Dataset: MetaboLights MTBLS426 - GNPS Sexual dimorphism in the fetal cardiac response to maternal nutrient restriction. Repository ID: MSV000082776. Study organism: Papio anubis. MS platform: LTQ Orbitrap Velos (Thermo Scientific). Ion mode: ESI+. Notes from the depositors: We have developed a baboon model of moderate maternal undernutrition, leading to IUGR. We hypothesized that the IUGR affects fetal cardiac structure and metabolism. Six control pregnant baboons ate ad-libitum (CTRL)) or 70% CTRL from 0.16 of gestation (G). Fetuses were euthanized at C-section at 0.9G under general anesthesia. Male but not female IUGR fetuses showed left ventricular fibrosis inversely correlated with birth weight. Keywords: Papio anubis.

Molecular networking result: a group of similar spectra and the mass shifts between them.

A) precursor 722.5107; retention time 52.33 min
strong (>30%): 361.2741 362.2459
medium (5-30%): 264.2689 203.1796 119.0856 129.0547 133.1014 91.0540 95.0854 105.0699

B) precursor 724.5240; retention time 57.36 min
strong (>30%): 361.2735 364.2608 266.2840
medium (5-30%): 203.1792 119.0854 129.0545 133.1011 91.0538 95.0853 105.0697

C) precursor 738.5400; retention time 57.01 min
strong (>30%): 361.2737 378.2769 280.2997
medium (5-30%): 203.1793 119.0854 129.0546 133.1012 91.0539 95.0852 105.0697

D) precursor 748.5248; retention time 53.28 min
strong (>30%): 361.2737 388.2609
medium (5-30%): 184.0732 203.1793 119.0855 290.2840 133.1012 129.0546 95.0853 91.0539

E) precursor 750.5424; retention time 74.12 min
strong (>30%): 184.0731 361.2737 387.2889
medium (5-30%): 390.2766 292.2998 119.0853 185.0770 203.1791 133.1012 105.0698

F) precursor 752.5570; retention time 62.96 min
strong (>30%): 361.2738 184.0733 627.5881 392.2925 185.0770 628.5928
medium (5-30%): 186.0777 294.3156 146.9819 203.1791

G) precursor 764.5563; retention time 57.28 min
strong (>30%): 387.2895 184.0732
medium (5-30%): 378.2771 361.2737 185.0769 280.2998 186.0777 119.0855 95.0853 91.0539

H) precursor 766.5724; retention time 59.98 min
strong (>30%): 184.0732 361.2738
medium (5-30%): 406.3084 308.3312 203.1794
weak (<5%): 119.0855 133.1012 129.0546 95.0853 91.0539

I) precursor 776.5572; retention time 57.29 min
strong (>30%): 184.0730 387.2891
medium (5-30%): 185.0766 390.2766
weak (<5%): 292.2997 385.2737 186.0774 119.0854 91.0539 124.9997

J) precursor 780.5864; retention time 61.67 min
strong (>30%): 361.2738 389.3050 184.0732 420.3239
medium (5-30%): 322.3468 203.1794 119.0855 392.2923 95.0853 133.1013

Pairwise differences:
D = A +C2H2 (26.0142)
D = B +C2 (24.0009)
E = D +H2 (2.0175)
J = D +C2H8 (32.0616)
C = A +CH4 (16.0293)
G = E +CH2 (14.0140)
F = E +H2 (2.0146)
H = E +CH4 (16.0300)
I = E +C2H2 (26.0148)

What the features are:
D: Level 3: C43H74NO7P | [M+H]+ | PE O-38:7 or isomer.
A: Composition C41H73NO7P+; not identified further.
B: Peaks explained: 364.2608 C18H39NO4P+, 361.2735 C23H37O3+. Composition C41H75NO7P+; not identified further. Likely class: Glycerophospholipids. Estimated probability 1.00.
E: Composition C43H77NO7P+; not identified further. Likely class: Glycerophospholipids.
J: Composition C45H83NO7P+; not identified further. Likely class: Glycerophospholipids.
C: Composition C42H77NO7P+; not identified further. Likely class: Glycerophospholipids. Estimated probability 1.00.
G: [M+H]+ of PC O-36:6, C44H78NO7P (rule-based lipid annotation).
F: Composition C43H79NO7P+; not identified further. Likely class: Glycerophospholipids.
H: Lipid: PC O-36:5 (C44H80NO7P, [M+H]+).
I: Composition C45H79NO7P+; not identified further. Likely class: Glycerophospholipids.
